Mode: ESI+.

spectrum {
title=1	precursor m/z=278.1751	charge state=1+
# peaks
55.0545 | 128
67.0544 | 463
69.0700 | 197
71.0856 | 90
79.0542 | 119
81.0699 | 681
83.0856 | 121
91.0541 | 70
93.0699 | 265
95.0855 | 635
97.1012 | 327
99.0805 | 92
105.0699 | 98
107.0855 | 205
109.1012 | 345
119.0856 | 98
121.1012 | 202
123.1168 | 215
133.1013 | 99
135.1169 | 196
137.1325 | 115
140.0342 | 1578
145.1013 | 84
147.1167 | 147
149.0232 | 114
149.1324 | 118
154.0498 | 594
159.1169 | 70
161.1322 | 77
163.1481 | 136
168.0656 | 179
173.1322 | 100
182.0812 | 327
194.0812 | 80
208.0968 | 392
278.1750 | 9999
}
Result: Ion C16H24NO3+, likely [M+H]+ of C16H23NO3; structure open. Confidence 0.89. tR 529 s.
Peak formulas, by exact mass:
- 55.0545 C4H7+
- 67.0544 C5H7+
- 69.0700 C5H9+
- 71.0856 C5H11+
- 79.0542 C6H7+
- 81.0699 C6H9+
- 83.0856 C6H11+
- 91.0541 C7H7+
- 93.0699 C7H9+
- 95.0855 C7H11+
- 97.1012 C7H13+
- 99.0805 C6H11O+
- 105.0699 C8H9+
- 107.0855 C8H11+
- 109.1012 C8H13+
- 119.0856 C9H11+
- 121.1012 C9H13+
- 123.1168 C9H15+
- 133.1013 C10H13+
- 135.1169 C10H15+
- 137.1325 C10H17+
- 140.0342 C6H6NO3+
- 145.1013 C11H13+
- 147.1167 C11H15+
- 149.0232 C8H5O3+
- 149.1324 C11H17+
- 154.0498 C7H8NO3+
- 159.1169 C12H15+
- 161.1322 C12H17+
- 163.1481 C12H19+
- 168.0656 C8H10NO3+
- 173.1322 C13H17+
- 182.0812 C9H12NO3+ (loss of C7H12)
- 194.0812 C10H12NO3+ (loss of C6H12)
- 208.0968 C11H14NO3+ (loss of C5H10)
- 278.1750 C16H24NO3+ precursor
Structure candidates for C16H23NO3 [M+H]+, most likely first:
- 0.33 Cordypyridone B, C=CC1(C)CC(C)CC(C)C1c1c(O)ccn(O)c1=O
- 0.16 CC1CC(C)C2c3c(ccn(O)c3=O)OC(C)C2(C)C1
- 0.12 C=CCC1CC(C)CC(C)C1c1c(O)ccn(O)c1=O
- 0.10 Hypocrellutin A, CC1CC(C)C2c3c(ccn(O)c3=O)OC(C)(C1)C2C
- 0.29 other

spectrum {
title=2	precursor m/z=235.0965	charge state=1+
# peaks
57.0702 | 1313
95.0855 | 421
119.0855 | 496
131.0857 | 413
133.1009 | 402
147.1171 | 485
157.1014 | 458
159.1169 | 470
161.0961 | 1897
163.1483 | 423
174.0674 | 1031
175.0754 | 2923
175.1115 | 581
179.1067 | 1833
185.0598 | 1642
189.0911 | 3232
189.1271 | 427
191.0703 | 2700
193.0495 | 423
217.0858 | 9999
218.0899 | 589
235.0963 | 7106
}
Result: Ion C13H15O4+, likely [M+H]+ of C13H14O4; structure open. Confidence 0.84. tR 533 s.
Peak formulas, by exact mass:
- 57.0702 C4H9+
- 95.0855 C7H11+
- 119.0855 C9H11+
- 131.0857 C10H11+
- 133.1009 C10H13+
- 147.1171 C11H15+ (loss of C2O4)
- 157.1014 C12H13+ (loss of CH2O4)
- 161.0961 C11H13O+ (loss of C2H2O3)
- 174.0674 C11H10O2+•
- 175.0754 C11H11O2+ (loss of C2H4O2)
- 179.1067 C11H15O2+ (loss of C2O2)
- 185.0598 C12H9O2+ (loss of CH6O2)
- 189.0911 C12H13O2+ (loss of CH2O2)
- 191.0703 C11H11O3+ (loss of C2H4O)
- 193.0495 C10H9O4+ (loss of C3H6)
- 217.0858 C13H13O3+ (loss of H2O)
- 235.0963 C13H15O4+ precursor

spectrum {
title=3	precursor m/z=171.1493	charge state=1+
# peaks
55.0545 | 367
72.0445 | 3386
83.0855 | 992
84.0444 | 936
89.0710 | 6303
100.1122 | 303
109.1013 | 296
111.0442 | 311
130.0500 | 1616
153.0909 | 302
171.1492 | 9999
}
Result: Ion C9H19N2O+, likely [M+H]+ of C9H18N2O; structure open. Confidence 0.94. tR 530 s.
Peak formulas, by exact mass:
- 55.0545 C4H7+
- 72.0445 C3H6NO+ (loss of C6H13N)
- 83.0855 C6H11+ (loss of C3H8N2O)
- 84.0444 C4H6NO+ (loss of C5H13N)
- 89.0710 C3H9N2O+ (loss of C6H10)
- 100.1122 C6H14N+ (loss of C3H5NO)
- 109.1013 C8H13+ (loss of CH6N2O)
- 171.1492 C9H19N2O+ precursor
Structure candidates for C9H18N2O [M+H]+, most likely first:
- 0.14 3-Cyclohexyl-1,1-dimethylurea, CN(C)C(=O)NC1CCCCC1
- 0.86 other

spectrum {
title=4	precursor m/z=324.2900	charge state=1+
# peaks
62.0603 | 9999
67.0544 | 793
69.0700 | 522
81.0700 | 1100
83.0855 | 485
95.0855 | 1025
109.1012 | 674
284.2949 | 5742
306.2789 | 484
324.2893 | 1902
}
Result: Fragments are those of a N-acylethanolamine. Mass fits NAE 18:2, C20H37NO2, as [M+H]+. tR 530 s.
Peak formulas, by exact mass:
- 62.0603 C2H8NO+
- 67.0544 C5H7+
- 69.0700 C5H9+
- 81.0700 C6H9+
- 83.0855 C6H11+
- 95.0855 C7H11+
- 109.1012 C8H13+
- 306.2789 C20H36NO+ (loss of H2O)
- 324.2893 C20H38NO2+ precursor

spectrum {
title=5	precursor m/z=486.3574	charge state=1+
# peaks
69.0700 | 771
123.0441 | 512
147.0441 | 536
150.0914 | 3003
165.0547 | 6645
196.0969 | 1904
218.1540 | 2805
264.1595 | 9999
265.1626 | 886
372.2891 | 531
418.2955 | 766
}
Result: The ion is C30H48NO4+. Confidence 0.97. tR 527 s.
Peak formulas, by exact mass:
- 69.0700 C5H9+
- 123.0441 C7H7O2+
- 147.0441 C9H7O2+
- 150.0914 C9H12NO+
- 165.0547 C9H9O3+
- 196.0969 C10H14NO3+
- 218.1540 C14H20NO+
- 264.1595 C15H22NO3+
- 372.2891 C24H38NO2+
- 418.2955 C25H40NO4+ (loss of C5H8)

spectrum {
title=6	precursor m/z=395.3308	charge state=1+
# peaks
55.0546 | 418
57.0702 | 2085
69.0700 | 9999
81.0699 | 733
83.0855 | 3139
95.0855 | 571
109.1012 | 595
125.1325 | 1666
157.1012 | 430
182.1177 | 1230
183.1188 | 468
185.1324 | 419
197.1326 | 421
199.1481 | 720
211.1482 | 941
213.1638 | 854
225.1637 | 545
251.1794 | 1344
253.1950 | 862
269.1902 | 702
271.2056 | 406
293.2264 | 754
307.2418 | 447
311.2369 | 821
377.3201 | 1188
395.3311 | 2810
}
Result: The ion is C28H43O+. Class: Steroids and steroid derivatives. Confidence 1.00. tR 528 s.
Peak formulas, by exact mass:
- 55.0546 C4H7+
- 57.0702 C4H9+
- 69.0700 C5H9+
- 81.0699 C6H9+
- 83.0855 C6H11+
- 95.0855 C7H11+
- 109.1012 C8H13+
- 125.1325 C9H17+
- 157.1012 C12H13+
- 185.1324 C14H17+
- 197.1326 C15H17+
- 199.1481 C15H19+
- 211.1482 C16H19+
- 213.1638 C16H21+
- 225.1637 C17H21+
- 251.1794 C19H23+
- 253.1950 C19H25+
- 269.1902 C19H25O+
- 271.2056 C19H27O+
- 293.2264 C22H29+
- 307.2418 C23H31+ (loss of C5H12O)
- 311.2369 C22H31O+ (loss of C6H12)
- 377.3201 C28H41+ (loss of H2O)
- 395.3311 C28H43O+ precursor

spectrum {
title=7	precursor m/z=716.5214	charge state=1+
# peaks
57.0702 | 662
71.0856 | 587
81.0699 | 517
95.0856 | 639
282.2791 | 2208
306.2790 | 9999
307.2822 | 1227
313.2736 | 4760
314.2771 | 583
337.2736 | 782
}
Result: The ion is C39H75NO8P+. Class: Glycerophospholipids. Confidence 0.96. tR 526 s.
Peak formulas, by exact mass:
- 57.0702 C4H9+
- 71.0856 C5H11+
- 81.0699 C6H9+
- 95.0856 C7H11+
- 282.2791 C18H36NO+
- 306.2790 C20H36NO+
- 313.2736 C19H37O3+
- 337.2736 C21H37O3+

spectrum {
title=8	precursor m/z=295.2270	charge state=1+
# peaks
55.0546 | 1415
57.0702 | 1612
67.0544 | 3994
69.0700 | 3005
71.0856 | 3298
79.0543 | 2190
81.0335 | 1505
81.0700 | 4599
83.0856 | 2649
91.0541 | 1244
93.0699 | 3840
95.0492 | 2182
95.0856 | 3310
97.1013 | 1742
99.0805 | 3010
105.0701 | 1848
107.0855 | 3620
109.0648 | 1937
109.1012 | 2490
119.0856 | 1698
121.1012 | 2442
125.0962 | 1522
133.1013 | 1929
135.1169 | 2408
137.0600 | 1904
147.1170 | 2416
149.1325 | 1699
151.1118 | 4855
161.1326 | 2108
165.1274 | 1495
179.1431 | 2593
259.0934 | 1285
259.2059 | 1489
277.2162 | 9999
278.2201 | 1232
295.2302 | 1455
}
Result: The ion is C18H31O3+. Class: Fatty Acyls. May be an in-source fragment. Confidence 1.00. tR 530 s.
Peak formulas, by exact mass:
- 55.0546 C4H7+
- 57.0702 C4H9+
- 67.0544 C5H7+
- 69.0700 C5H9+
- 71.0856 C5H11+
- 79.0543 C6H7+
- 81.0335 C5H5O+
- 81.0700 C6H9+
- 83.0856 C6H11+
- 91.0541 C7H7+
- 93.0699 C7H9+
- 95.0492 C6H7O+
- 95.0856 C7H11+
- 97.1013 C7H13+
- 99.0805 C6H11O+
- 105.0701 C8H9+
- 107.0855 C8H11+
- 109.0648 C7H9O+
- 109.1012 C8H13+
- 119.0856 C9H11+
- 121.1012 C9H13+
- 125.0962 C8H13O+
- 133.1013 C10H13+
- 135.1169 C10H15+
- 137.0600 C8H9O2+
- 147.1170 C11H15+
- 149.1325 C11H17+
- 151.1118 C10H15O+
- 161.1326 C12H17+
- 165.1274 C11H17O+
- 179.1431 C12H19O+
- 259.2059 C18H27O+ (loss of 2 H2O)
- 277.2162 C18H29O2+ (loss of H2O)
- 295.2302 C18H31O3+ precursor

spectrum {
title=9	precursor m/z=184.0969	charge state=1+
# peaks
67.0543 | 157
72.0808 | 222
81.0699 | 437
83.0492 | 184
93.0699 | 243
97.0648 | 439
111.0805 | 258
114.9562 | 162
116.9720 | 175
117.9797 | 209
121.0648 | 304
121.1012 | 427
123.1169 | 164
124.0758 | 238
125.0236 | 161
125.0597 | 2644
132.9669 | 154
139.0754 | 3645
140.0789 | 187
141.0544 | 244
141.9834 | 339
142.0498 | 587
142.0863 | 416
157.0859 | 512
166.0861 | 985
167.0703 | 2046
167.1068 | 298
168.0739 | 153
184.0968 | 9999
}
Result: Ion C9H14NO3+, likely [M+H]+ of C9H13NO3; structure open. Confidence 0.91. tR 528 s.
Peak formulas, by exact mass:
- 67.0543 C5H7+
- 72.0808 C4H10N+
- 81.0699 C6H9+
- 83.0492 C5H7O+
- 93.0699 C7H9+ (loss of C2H5NO3)
- 97.0648 C6H9O+ (loss of C3H5NO2)
- 111.0805 C7H11O+ (loss of C2H3NO2)
- 121.0648 C8H9O+ (loss of CH5NO2)
- 124.0758 C7H10NO+ (loss of C2H4O2)
- 125.0236 C6H5O3+ (loss of C3H9N)
- 125.0597 C7H9O2+ (loss of C2H5NO)
- 139.0754 C8H11O2+ (loss of CH3NO)
- 141.0544 C7H9O3+ (loss of C2H5N)
- 142.0498 C6H8NO3+ (loss of C3H6)
- 142.0863 C7H12NO2+ (loss of C2H2O)
- 157.0859 C8H13O3+ (loss of HCN)
- 166.0861 C9H12NO2+ (loss of H2O)
- 167.0703 C9H11O3+ (loss of NH3)
- 184.0968 C9H14NO3+ precursor
Structure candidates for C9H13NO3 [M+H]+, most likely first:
- 0.15 3-Aipta, CC(=O)C1=C(O)C(C(C)C)NC1=O
- 0.85 other

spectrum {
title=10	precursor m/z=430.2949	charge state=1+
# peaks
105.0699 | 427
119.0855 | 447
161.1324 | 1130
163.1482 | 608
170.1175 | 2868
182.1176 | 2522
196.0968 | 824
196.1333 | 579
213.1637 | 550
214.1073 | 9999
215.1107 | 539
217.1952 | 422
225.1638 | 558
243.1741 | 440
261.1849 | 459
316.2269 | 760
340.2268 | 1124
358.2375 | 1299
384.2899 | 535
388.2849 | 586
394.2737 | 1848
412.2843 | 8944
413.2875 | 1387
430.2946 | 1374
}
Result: [M+H]+ of C26H39NO4; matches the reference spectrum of CCC(C)c1c(O)c(C(=O)C2C3C(C)CC(C)CC3C=CC2C2(C)OC2C)c(O)n1C. tR 523 s.
Peak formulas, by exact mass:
- 105.0699 C8H9+
- 119.0855 C9H11+
- 161.1324 C12H17+
- 163.1482 C12H19+
- 170.1175 C9H16NO2+
- 182.1176 C10H16NO2+
- 196.0968 C10H14NO3+
- 196.1333 C11H18NO2+
- 213.1637 C16H21+
- 214.1073 C10H16NO4+
- 217.1952 C16H25+
- 225.1638 C17H21+
- 243.1741 C17H23O+
- 261.1849 C17H25O2+
- 316.2269 C20H30NO2+
- 340.2268 C22H30NO2+ (loss of C4H10O2)
- 358.2375 C22H32NO3+ (loss of C4H8O)
- 384.2899 C25H38NO2+ (loss of CH2O2)
- 388.2849 C24H38NO3+ (loss of C2H2O)
- 394.2737 C26H36NO2+ (loss of 2 H2O)
- 412.2843 C26H38NO3+ (loss of H2O)
- 430.2946 C26H40NO4+ precursor

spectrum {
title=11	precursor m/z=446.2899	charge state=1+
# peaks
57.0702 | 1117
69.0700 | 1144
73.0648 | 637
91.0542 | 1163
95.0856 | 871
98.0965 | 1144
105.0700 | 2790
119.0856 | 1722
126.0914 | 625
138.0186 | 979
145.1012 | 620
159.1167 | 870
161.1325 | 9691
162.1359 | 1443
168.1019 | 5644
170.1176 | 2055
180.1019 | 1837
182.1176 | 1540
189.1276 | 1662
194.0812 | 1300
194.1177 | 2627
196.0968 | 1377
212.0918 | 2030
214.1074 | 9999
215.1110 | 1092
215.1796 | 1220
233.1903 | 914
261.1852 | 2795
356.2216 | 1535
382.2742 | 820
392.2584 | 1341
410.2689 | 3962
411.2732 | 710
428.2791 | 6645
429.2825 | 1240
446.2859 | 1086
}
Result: The ion is C26H40NO5+. Confidence 1.00. tR 525 s.
Peak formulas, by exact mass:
- 57.0702 C4H9+
- 69.0700 C5H9+
- 73.0648 C4H9O+
- 91.0542 C7H7+
- 95.0856 C7H11+
- 98.0965 C6H12N+
- 105.0700 C8H9+
- 119.0856 C9H11+
- 126.0914 C7H12NO+
- 138.0186 C6H4NO3+
- 145.1012 C11H13+
- 159.1167 C12H15+
- 161.1325 C12H17+
- 168.1019 C9H14NO2+
- 170.1176 C9H16NO2+
- 180.1019 C10H14NO2+
- 182.1176 C10H16NO2+
- 189.1276 C13H17O+
- 194.0812 C10H12NO3+
- 194.1177 C11H16NO2+
- 196.0968 C10H14NO3+
- 212.0918 C10H14NO4+
- 214.1074 C10H16NO4+
- 215.1796 C16H23+
- 233.1903 C16H25O+
- 261.1852 C17H25O2+
- 356.2216 C22H30NO3+ (loss of C4H10O2)
- 382.2742 C25H36NO2+ (loss of CH2O2 + H2O)
- 392.2584 C26H34NO2+ (loss of 3 H2O)
- 410.2689 C26H36NO3+ (loss of 2 H2O)
- 428.2791 C26H38NO4+ (loss of H2O)
- 446.2859 C26H40NO5+ precursor

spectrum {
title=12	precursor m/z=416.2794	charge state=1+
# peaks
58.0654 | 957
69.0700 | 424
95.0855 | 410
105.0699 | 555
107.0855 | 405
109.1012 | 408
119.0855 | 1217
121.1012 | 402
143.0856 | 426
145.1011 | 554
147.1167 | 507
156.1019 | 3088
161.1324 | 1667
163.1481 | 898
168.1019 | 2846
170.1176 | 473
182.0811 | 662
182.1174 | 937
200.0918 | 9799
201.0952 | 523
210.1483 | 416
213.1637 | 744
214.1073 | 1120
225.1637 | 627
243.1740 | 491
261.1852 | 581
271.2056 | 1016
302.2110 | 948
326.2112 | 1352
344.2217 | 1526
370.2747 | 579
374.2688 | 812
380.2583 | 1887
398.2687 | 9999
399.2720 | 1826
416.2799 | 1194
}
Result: Level 3: related to the [M+H]+ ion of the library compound, CCC(C)c1c(O)c(C(=O)C2C3C(C)CC(C)CC3C=CC2C2(C)OC2C)c(O)n1C, with -CH2 (-14.0157 Da). Likely C25H37NO4, observed as [M+H]+. Suggests one CH2 fewer (demethylated form or lower homolog). The scaffold is a hypothesis. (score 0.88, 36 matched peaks). tR 529 s.
Peak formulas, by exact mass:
- 69.0700 C5H9+
- 95.0855 C7H11+
- 105.0699 C8H9+
- 107.0855 C8H11+
- 109.1012 C8H13+
- 119.0855 C9H11+
- 121.1012 C9H13+
- 143.0856 C11H11+
- 145.1011 C11H13+
- 147.1167 C11H15+
- 156.1019 C8H14NO2+
- 161.1324 C12H17+
- 163.1481 C12H19+
- 168.1019 C9H14NO2+
- 170.1176 C9H16NO2+
- 182.0811 C9H12NO3+
- 182.1174 C10H16NO2+
- 200.0918 C9H14NO4+
- 210.1483 C12H20NO2+
- 213.1637 C16H21+
- 214.1073 C10H16NO4+
- 225.1637 C17H21+
- 243.1740 C17H23O+
- 261.1852 C17H25O2+
- 302.2110 C19H28NO2+
- 326.2112 C21H28NO2+ (loss of C4H10O2)
- 344.2217 C21H30NO3+ (loss of C4H8O)
- 370.2747 C24H36NO2+ (loss of CH2O2)
- 374.2688 C23H36NO3+ (loss of C2H2O)
- 380.2583 C25H34NO2+ (loss of 2 H2O)
- 398.2687 C25H36NO3+ (loss of H2O)
- 416.2799 C25H38NO4+ precursor

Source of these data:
Organism: Alternaria
MS platform: Q Exactive
Study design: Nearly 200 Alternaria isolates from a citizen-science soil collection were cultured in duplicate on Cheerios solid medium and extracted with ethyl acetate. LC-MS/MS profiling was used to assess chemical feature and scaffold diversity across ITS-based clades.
Extract: ethyl acetate
Material: fungal culture extract
Time: 3 weeks
Method: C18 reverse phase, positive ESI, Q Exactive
Data set: Chemical and Genetic Fungal Diversity
Tags: LCMS, ALTERNARIA
Accession: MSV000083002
